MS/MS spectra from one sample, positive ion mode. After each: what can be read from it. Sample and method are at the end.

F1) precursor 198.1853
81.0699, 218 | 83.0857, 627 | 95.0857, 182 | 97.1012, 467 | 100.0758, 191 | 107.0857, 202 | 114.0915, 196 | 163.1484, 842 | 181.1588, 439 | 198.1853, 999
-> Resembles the [M+H-H2O]+ spectrum of 3-hydroxylauric acid (CCCCCCCCCC(O)CC(=O)O, m/z 199.1693); the precursor differs by +HN -O. Ion formula C12H24NO+. Suggests O replaced by NH (such as acid to amide). RT 5.7 min.
Peaks: 81.0699 C6H9+ (loss of C6H15NO); 83.0857 C6H11+ (loss of C6H13NO); 95.0857 C7H11+ (loss of C5H13NO); 97.1012 C7H13+ (loss of C5H11NO); 100.0758 C5H10NO+ (loss of C7H14); 107.0857 C8H11+ (loss of C4H13NO); 114.0915 C6H12NO+ (loss of C6H12); 163.1484 C12H19+ (loss of H2O + NH3); 181.1588 C12H21O+ (loss of NH3); 198.1853 C12H24NO+ precursor

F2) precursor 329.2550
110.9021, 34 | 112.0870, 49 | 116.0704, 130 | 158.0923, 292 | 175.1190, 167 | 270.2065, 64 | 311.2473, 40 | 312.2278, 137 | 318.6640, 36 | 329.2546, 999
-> Likely formula C16H32N4O3 ([M+H]+, ion C16H33N4O3+). Class: Carboxylic acids and derivatives. RT 3.7 min.
Peaks: 112.0870 C5H10N3+; 116.0704 C5H10NO2+; 158.0923 C6H12N3O2+ (loss of C10H21NO); 175.1190 C6H15N4O2+ (loss of C10H18O); 270.2065 C15H28NO3+ (loss of CH5N3); 312.2278 C16H30N3O3+ (loss of NH3); 329.2546 C16H33N4O3+ precursor

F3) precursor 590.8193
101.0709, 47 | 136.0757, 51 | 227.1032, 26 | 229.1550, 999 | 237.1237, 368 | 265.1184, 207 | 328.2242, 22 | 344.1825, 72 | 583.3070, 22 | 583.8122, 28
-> No annotation. RT 2.5 min.

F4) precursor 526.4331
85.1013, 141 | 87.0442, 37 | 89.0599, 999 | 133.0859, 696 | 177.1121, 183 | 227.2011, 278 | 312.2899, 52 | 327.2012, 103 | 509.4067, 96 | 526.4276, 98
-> Likely formula C27H56O8 ([M+NH4]+, ion C27H60NO8+). Class: Organooxygen compounds. RT 5.6 min.
Peaks: 85.1013 C6H13+; 227.2011 C14H27O2+; 327.2012 C14H31O8+ (loss of C13H29N); 509.4067 C27H57O8+ (loss of NH3); 526.4276 C27H60NO8+ precursor
Candidates for C27H56O8 [M+NH4]+, with the chance of each: CCCCCCCCCCCCCOCCOCCOCCOCCOCCOCCOCCO: 0.45; CC(C)CCCCCCCCCCOCCOCCOCCOCCOCCOCCOCCO: 0.06; not listed: 0.49

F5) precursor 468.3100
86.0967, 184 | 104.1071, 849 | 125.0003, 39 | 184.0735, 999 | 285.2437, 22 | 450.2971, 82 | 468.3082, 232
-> LPC 14:0, C22H46NO7P, [M+H]+; lysophosphatidylcholine by its class-specific fragments. RT 4.8 min.
Peaks: 86.0967 C5H12N+; 104.1071 C5H14NO+; 184.0735 C5H15NO4P+; 450.2971 C22H45NO6P+ (loss of H2O); 468.3082 C22H47NO7P+ precursor

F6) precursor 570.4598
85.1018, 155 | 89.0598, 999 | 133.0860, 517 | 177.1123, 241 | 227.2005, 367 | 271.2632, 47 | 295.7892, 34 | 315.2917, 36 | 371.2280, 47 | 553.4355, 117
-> Likely formula C29H60O9 ([M+NH4]+, ion C29H64NO9+). Class: Organooxygen compounds. RT 5.6 min.
Peaks: 85.1018 C6H13+; 89.0598 C4H9O2+; 133.0860 C6H13O3+; 177.1123 C8H17O4+; 227.2005 C14H27O2+; 271.2632 C17H35O2+; 371.2280 C16H35O9+ (loss of C13H29N)
Candidates for C29H60O9 [M+NH4]+, with the chance of each: CCCCCCCCCCCCCOCCOCCOCCOCCOCCOCCOCCOCCO: 0.30; CC(C)CCCCCCCCCCOCCOCCOCCOCCOCCOCCOCCOCCO: 0.07; not listed: 0.63

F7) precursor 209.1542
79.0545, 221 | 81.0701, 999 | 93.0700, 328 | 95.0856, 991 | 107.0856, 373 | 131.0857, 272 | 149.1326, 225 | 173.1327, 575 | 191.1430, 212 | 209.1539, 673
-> The ion is C13H21O2+. RT 5.7 min.
Peaks: 79.0545 C6H7+ (loss of C7H14O2); 81.0701 C6H9+ (loss of C7H12O2); 93.0700 C7H9+ (loss of C6H12O2); 95.0856 C7H11+ (loss of C6H10O2); 107.0856 C8H11+ (loss of C5H10O2); 131.0857 C10H11+ (loss of C3H10O2); 149.1326 C11H17+ (loss of C2H4O2); 173.1327 C13H17+ (loss of 2 H2O); 191.1430 C13H19O+ (loss of H2O); 209.1539 C13H21O2+ precursor

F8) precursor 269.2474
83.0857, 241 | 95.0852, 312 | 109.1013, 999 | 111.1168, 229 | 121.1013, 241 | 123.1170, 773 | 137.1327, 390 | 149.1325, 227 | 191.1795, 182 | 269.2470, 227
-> Likely formula C17H32O2 ([M+H]+, ion C17H33O2+). RT 5.3 min.
Peaks: 83.0857 C6H11+ (loss of C11H22O2); 95.0852 C7H11+ (loss of C10H22O2); 109.1013 C8H13+ (loss of C9H20O2); 111.1168 C8H15+ (loss of C9H18O2); 121.1013 C9H13+ (loss of C8H20O2); 123.1170 C9H15+ (loss of C8H18O2); 137.1327 C10H17+ (loss of C7H16O2); 191.1795 C14H23+ (loss of C3H10O2); 269.2470 C17H33O2+ precursor

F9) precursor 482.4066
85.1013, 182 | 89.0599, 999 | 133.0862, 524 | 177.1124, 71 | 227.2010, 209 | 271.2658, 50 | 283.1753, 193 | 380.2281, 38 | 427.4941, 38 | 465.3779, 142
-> Likely formula C25H52O7 ([M+NH4]+, ion C25H56NO7+). Class: Organooxygen compounds. RT 5.6 min.
Peaks: 85.1013 C6H13+; 227.2010 C14H27O2+; 283.1753 C12H27O7+ (loss of C13H29N); 465.3779 C25H53O7+ (loss of NH3)
Candidates for C25H52O7 [M+NH4]+, with the chance of each: CCCCCCCCCCCCCOCCOCCOCCOCCOCCOCCO: 0.30; CC(C)CCCCCCCCCCOCCOCCOCCOCCOCCOCCO: 0.09; not listed: 0.61

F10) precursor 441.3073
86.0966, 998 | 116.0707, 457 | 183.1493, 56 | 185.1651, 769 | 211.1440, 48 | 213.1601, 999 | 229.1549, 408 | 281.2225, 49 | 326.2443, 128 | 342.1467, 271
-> Likely formula C22H40N4O5 ([M+H]+, ion C22H41N4O5+). RT 2.6 min.
Peaks: 86.0966 C5H12N+; 116.0707 C5H10NO2+; 183.1493 C10H19N2O+; 185.1651 C10H21N2O+; 211.1440 C11H19N2O2+; 213.1601 C11H21N2O2+; 229.1549 C11H21N2O3+; 281.2225 C16H29N2O2+ (loss of C6H12N2O3); 326.2443 C17H32N3O3+ (loss of C5H9NO2)

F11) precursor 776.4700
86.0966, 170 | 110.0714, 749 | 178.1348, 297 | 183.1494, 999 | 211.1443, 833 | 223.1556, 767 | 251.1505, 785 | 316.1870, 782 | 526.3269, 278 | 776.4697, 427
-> Unknown. RT 2.7 min.

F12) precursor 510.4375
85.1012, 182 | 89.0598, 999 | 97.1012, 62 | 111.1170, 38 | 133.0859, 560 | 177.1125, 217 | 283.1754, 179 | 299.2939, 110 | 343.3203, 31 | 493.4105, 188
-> Likely formula C27H56O7 ([M+NH4]+, ion C27H60NO7+). Class: Organooxygen compounds. RT 5.8 min.
Peaks: 85.1012 C6H13+; 97.1012 C7H13+; 283.1754 C12H27O7+; 493.4105 C27H57O7+ (loss of NH3)
Candidates for C27H56O7 [M+NH4]+, with the chance of each: CCCCCCCCCCCCCCCOCCOCCOCCOCCOCCOCCO: 0.50; not listed: 0.50

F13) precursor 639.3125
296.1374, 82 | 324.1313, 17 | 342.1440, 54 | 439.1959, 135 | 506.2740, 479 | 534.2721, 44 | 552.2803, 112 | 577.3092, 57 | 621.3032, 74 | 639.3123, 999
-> Likely formula C30H44N6O8 ([M+Na]+, ion C30H44N6NaO8+). Class: Polypeptides. RT 2.6 min.
Peaks: 296.1374 C15H19N3NaO2+; 577.3092 C29H42N6NaO5+ (loss of CH2O3); 621.3032 C30H42N6NaO7+ (loss of H2O); 639.3123 C30H44N6NaO8+ precursor

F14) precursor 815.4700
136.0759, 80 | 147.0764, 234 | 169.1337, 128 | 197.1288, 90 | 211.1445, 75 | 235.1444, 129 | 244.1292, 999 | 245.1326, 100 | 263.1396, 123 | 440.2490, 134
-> Likely formula C40H62N8O10 ([M+H]+, ion C40H63N8O10+). RT 2.7 min.
Peaks: 136.0759 C8H10NO+; 147.0764 C5H11N2O3+; 169.1337 C9H17N2O+; 197.1288 C10H17N2O2+; 211.1445 C11H19N2O2+; 235.1444 C13H19N2O2+; 263.1396 C14H19N2O3+

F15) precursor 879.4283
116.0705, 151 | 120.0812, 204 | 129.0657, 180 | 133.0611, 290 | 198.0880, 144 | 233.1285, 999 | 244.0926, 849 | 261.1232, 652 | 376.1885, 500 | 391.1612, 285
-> Likely formula C43H58N8O12 ([M+H]+, ion C43H59N8O12+). RT 2.9 min.
Peaks: 116.0705 C5H10NO2+; 120.0812 C8H10N+; 129.0657 C5H9N2O2+; 133.0611 C4H9N2O3+; 198.0880 C8H12N3O3+; 233.1285 C13H17N2O2+; 244.0926 C9H14N3O5+; 261.1232 C14H17N2O3+

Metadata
MS platform: Q Exactive
Study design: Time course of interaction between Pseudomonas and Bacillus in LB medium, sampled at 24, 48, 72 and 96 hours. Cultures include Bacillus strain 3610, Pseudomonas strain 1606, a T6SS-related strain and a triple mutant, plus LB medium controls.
Run details: medium: LB; run type: medium control
Project: Pseud Bac timecourse
Accession: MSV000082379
